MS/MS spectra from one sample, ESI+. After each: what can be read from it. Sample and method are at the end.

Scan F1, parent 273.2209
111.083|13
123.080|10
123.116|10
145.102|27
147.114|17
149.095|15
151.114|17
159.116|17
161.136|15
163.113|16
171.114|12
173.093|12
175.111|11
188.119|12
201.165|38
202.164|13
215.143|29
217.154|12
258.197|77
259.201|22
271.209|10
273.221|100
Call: Fragment formulas: 215.143 C15H19O+, 201.165 C15H21+, 145.102 C11H13+. Ion formula C19H29O+; adduct and structure open. Retention time: 3.0 min.

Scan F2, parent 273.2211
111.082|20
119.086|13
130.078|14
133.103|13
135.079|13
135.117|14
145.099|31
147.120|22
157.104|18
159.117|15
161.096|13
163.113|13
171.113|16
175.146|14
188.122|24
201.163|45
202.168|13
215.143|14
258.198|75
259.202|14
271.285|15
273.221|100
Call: Fragments: 201.163 C15H21+, 145.099 C11H13+. Ion formula C19H29O+; adduct and structure open. Retention time: 3.0 min.

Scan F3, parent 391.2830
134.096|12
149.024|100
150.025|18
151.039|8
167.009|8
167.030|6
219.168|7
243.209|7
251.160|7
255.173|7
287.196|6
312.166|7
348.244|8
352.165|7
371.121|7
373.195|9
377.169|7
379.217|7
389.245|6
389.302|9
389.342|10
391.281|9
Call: Assigned ions: 243.209 C18H27+, 151.039 C8H7O3+, 149.024 C8H5O3+. Ion formula C24H39O4+; adduct and structure open. Class: Benzene and substituted derivatives. Retention time: 3.1 min.

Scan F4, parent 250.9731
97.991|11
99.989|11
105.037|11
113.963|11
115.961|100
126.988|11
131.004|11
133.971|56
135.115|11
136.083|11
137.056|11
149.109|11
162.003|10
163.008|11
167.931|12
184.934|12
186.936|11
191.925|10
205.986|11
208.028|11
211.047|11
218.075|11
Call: Unknown. Retention time: 4.4 min.

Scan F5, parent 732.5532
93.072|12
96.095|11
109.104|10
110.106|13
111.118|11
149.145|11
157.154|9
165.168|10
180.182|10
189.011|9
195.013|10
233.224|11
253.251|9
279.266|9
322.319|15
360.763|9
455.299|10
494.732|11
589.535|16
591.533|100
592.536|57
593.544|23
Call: Assigned ions: 111.118 C8H15+, 93.072 C7H9+. phosphatidylethanolamine; PE 35:1; C40H78NO8P; [M+H]+. Only the total of carbons and double bonds is known. Retention time: 3.4 min.

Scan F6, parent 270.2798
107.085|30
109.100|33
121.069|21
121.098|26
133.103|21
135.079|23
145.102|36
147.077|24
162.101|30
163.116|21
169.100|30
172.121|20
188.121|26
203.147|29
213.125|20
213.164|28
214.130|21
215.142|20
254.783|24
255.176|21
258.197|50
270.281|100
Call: Unassigned. Retention time: 11.0 min.

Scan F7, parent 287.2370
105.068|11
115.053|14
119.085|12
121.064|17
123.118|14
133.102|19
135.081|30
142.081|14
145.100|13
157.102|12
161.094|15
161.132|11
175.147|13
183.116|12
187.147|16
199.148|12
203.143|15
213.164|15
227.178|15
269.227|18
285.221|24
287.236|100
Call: Main product ions: 269.227 C20H29+, 135.081 C9H11O+, 133.102 C10H13+. Ion formula C20H31O+; adduct and structure open. Retention time: 15.0 min.

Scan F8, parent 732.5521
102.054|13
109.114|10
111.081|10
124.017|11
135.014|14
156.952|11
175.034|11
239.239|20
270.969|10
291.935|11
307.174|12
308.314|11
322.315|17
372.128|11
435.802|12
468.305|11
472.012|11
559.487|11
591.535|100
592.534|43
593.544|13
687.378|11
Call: Main product ions: 592.534 C37H70NO4+, 591.535 C38H71O4+, 239.239 C16H31O+. Lipid: PE 35:1 (C40H78NO8P, [M+H]+). Retention time: 6.4 min.

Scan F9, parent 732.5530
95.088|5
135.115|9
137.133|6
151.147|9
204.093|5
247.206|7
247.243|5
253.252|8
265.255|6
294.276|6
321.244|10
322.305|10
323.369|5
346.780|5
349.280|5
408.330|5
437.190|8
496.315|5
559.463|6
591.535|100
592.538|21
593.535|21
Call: Peaks explained: 591.535 C38H71O4+, 321.244 C20H33O3+, 253.252 C17H33O+, 247.206 C17H27O+, 151.147 C11H19+, 135.115 C10H15+. Fragments are those of a phosphatidylethanolamine. Mass fits PE 35:1, C40H78NO8P, as [M+H]+. Sum composition; the individual chains are not resolved. Retention time: 6.7 min.

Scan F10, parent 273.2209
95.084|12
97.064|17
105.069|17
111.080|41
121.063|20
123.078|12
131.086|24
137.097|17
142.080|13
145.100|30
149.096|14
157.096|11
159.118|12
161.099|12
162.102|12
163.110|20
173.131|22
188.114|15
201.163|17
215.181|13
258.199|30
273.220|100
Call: Peaks explained: 173.131 C13H17+, 163.110 C11H15O+, 145.100 C11H13+, 131.086 C10H11+, 111.080 C7H11O+, 97.064 C6H9O+. Ion formula C19H29O+; adduct and structure open. Retention time: 15.0 min.

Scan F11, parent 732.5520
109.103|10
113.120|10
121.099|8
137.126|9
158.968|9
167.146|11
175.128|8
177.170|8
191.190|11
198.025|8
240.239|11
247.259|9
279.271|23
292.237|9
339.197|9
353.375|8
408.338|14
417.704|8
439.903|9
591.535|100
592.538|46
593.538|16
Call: Fragment formulas: 591.535 C38H71O4+, 279.271 C19H35O+, 109.103 C8H13+. [M+H]+ of PE 35:1, C40H78NO8P (rule-based lipid annotation). Only the total of carbons and double bonds is known. Retention time: 7.2 min.

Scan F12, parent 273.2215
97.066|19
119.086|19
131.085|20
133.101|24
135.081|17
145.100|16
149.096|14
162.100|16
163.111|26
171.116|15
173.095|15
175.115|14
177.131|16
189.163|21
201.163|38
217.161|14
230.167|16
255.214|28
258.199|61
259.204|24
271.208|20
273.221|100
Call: Fragments: 255.214 C19H27+, 201.163 C15H21+, 163.111 C11H15O+, 133.101 C10H13+. Tentative composition C19H29O+. Retention time: 7.0 min.

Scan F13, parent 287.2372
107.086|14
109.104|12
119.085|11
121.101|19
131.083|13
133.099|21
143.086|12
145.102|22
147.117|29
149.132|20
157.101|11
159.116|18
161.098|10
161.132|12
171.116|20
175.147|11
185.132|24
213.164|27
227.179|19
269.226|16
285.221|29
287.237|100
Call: Fragment formulas: 213.164 C16H21+, 185.132 C14H17+, 147.117 C11H15+, 145.102 C11H13+. Ion formula C20H31O+; adduct and structure open. Retention time: 6.9 min.

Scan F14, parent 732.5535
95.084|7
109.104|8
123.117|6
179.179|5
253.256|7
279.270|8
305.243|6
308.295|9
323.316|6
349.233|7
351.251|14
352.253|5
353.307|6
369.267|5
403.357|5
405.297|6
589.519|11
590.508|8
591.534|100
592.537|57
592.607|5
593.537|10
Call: Peaks explained: 591.534 C38H71O4+, 589.519 C38H69O4+, 351.251 C21H35O4+, 308.295 C20H38NO+, 279.270 C19H35O+, 95.084 C7H11+. [M+H]+ of PE 35:1, C40H78NO8P (rule-based lipid annotation). Retention time: 2.8 min.

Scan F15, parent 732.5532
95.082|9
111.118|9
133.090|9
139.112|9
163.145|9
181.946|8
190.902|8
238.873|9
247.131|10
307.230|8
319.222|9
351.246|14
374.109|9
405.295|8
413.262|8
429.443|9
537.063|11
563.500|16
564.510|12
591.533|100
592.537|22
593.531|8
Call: Fragments: 429.443 C31H57+, 247.131 C15H19O3+, 139.112 C9H15O+. Lipid: PE 35:1 (C40H78NO8P, [M+H]+). Only the total of carbons and double bonds is known. Retention time: 10.9 min.

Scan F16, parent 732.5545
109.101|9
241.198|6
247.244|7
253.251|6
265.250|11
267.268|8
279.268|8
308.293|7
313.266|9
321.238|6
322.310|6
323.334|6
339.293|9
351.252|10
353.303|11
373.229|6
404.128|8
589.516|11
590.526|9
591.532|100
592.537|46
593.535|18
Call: Fragments: 590.526 C34H73NO4P+, 353.303 C22H41O3+, 351.252 C21H35O4+, 265.250 C18H33O+. phosphatidylethanolamine; PE 35:1; C40H78NO8P; [M+H]+. Sum composition; the individual chains are not resolved. Retention time: 2.8 min.

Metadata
Acquired on: maXis
Sample: run type: blank
Dataset: Cave Bacteria Metabolic Profiling
Repository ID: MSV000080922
